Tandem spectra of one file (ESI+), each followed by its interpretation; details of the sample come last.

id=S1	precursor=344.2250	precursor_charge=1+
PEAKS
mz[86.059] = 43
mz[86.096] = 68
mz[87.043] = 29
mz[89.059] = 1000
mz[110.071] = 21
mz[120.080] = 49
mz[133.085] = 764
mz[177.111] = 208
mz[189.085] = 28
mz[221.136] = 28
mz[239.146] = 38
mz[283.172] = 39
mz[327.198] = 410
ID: [M+NH4]+ of C14H30O8: heptaethylene glycol, OCCOCCOCCOCCOCCOCCOCCO. Class: Organooxygen compounds. Estimated probability 0.95. Elutes at 1.8 min.
Chance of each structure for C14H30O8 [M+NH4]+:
  heptaethylene glycol, OCCOCCOCCOCCOCCOCCOCCO: 0.95
  none of these: 0.05

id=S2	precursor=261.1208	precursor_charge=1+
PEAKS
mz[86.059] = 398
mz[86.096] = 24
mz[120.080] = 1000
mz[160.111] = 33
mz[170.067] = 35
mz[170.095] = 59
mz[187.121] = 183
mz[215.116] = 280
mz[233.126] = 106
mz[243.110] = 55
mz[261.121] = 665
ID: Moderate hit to cyclo(-L-Phe-D-6-Hyp), O=C1C(Cc2ccccc2)NC(=O)C2(O)CCCN12; C14H16N2O3 as [M+H]+. The formula is firmer than the structure. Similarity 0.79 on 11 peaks. Elutes at 1.8 min.

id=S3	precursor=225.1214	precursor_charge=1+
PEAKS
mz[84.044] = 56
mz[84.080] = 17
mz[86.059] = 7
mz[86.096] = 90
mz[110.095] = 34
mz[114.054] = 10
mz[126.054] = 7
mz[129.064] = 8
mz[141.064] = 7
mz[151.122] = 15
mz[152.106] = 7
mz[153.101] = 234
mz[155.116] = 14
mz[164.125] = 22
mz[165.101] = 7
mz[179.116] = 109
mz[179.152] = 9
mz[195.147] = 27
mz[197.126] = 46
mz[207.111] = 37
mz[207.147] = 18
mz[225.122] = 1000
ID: Tentative composition C11H17N2O3+. Estimated probability 0.78. Elutes at 1.9 min.

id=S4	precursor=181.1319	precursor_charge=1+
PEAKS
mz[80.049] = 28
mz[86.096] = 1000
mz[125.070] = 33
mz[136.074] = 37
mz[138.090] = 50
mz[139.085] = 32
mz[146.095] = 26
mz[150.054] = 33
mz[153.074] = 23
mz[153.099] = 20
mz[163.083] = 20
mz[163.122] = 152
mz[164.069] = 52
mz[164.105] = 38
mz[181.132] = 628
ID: Composition C10H17N2O+; not identified further. Estimated probability 0.99. Elutes at 1.9 min.

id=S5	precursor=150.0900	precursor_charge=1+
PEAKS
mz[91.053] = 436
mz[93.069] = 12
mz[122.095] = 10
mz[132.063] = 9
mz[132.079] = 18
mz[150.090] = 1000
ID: Composition C9H12NO+; not identified further. Estimated probability 1.00. Elutes at 1.9 min.

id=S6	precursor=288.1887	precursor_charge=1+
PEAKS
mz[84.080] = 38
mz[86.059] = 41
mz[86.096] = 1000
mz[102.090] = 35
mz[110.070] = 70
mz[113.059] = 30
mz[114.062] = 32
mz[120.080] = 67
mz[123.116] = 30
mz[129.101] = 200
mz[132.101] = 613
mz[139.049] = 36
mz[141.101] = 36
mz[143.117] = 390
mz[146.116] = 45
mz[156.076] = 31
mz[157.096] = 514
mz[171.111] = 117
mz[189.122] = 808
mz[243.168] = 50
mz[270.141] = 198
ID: Ion C13H26N3O4+, likely [M+H]+ of C13H25N3O4; structure open. Class: Polypeptides. Estimated probability 0.99. Elutes at 1.8 min.
Chance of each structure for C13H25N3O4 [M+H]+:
  Val-Gly-Leu, CC(C)CC(NC(=O)CNC(=O)C(N)C(C)C)C(=O)O: 0.23
  Val-Gly-Ile, CCC(C)C(NC(=O)CNC(=O)C(N)C(C)C)C(=O)O: 0.16
  none of these: 0.61

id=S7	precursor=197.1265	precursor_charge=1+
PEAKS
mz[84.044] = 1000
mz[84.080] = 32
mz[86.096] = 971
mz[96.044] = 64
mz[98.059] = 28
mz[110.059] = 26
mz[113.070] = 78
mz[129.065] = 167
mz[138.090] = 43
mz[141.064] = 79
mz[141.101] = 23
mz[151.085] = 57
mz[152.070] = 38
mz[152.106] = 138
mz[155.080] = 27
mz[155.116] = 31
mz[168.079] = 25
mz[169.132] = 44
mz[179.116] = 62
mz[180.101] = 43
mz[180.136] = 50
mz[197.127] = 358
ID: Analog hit: a known compound | C=CC=CC(=O)NCCCCCN | [M+H]+ | delta +13.9793 | +O -H2. Likely C10H16N2O2, observed as [M+H]+. Suggests CH2 oxidized to a carbonyl. The scaffold is a hypothesis. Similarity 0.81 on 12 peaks. Elutes at 1.9 min.

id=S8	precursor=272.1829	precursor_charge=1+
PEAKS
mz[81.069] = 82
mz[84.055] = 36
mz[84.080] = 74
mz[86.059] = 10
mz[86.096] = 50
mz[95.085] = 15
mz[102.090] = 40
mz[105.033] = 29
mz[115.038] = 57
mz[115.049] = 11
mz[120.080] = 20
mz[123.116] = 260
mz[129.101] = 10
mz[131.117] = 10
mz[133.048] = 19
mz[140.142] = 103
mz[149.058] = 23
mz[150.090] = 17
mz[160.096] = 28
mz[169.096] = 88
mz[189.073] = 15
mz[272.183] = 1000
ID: Ion C14H26NO4+, likely [M+H]+ of C14H25NO4; structure open. Estimated probability 0.93. Elutes at 1.8 min.
Chance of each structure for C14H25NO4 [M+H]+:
  COC(=O)CCC(=O)OC1CC(C)(C)NC(C)(C)C1: 0.38
  CC1(C)CC(OC(=O)CCCC(=O)O)CC(C)(C)N1: 0.37
  none of these: 0.25

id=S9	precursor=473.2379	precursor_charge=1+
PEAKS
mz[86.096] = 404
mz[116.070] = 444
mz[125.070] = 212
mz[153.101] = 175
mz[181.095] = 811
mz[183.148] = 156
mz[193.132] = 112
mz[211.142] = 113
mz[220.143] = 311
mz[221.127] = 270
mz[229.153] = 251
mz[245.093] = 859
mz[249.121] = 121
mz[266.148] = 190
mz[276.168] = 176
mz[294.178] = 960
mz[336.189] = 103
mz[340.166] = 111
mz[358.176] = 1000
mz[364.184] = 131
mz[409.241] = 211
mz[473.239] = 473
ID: Ion C21H37N4O6S+, likely [M+H]+ of C21H36N4O6S; structure open. Estimated probability 0.97. Elutes at 1.8 min.
Chance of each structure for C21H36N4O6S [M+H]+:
  CC(C)CC(NC(=O)C1CCCN1C(=O)C(N)CCS(C)=O)C(=O)N1CCCC1C(=O)O (in silico): 0.15
  CCC(C)C(NC(=O)C1CCCN1C(=O)C(N)CCS(C)=O)C(=O)N1CCCC1C(=O)O (in silico): 0.05
  none of these: 0.80

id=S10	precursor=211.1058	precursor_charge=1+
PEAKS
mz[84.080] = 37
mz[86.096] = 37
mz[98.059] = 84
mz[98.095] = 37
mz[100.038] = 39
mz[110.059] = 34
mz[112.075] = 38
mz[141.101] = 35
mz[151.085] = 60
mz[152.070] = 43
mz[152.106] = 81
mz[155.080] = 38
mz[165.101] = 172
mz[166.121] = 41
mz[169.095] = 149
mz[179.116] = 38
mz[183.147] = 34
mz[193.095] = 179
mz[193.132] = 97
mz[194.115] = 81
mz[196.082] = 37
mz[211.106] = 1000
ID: Composition C10H15N2O3+; not identified further. Estimated probability 0.94. Elutes at 1.8 min.

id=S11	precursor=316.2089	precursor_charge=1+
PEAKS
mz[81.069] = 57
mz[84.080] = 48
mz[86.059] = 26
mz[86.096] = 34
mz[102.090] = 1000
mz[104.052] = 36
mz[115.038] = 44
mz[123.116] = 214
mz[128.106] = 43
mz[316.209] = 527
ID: Ion C16H30NO5+, likely [M+H]+ of C16H29NO5; structure open. Estimated probability 0.90. Elutes at 1.8 min.
Chance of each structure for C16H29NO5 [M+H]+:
  COC(=O)CCC(=O)OCCN1C(C)(C)CC(O)CC1(C)C: 0.11
  CC1(C)CC(OC(=O)CCCC(=O)O)CC(C)(C)N1CCO (in silico): 0.03
  COC(=O)CCC(=O)OC1CC(C)(C)N(CCO)C(C)(C)C1 (in silico): 0.03
  none of these: 0.83

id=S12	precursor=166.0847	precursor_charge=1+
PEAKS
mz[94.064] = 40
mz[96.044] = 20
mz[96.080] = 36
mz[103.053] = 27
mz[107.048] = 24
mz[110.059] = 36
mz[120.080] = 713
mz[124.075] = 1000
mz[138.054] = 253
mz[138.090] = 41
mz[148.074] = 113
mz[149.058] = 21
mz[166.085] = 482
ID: Composition C9H12NO2+; not identified further. Estimated probability 1.00. Elutes at 1.9 min.

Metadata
Organism or sample type: Homo sapiens
Mass spectrometer: Q Exactive
This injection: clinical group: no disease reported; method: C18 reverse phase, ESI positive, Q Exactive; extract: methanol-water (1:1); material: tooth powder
Project: phase2 1000 teeth
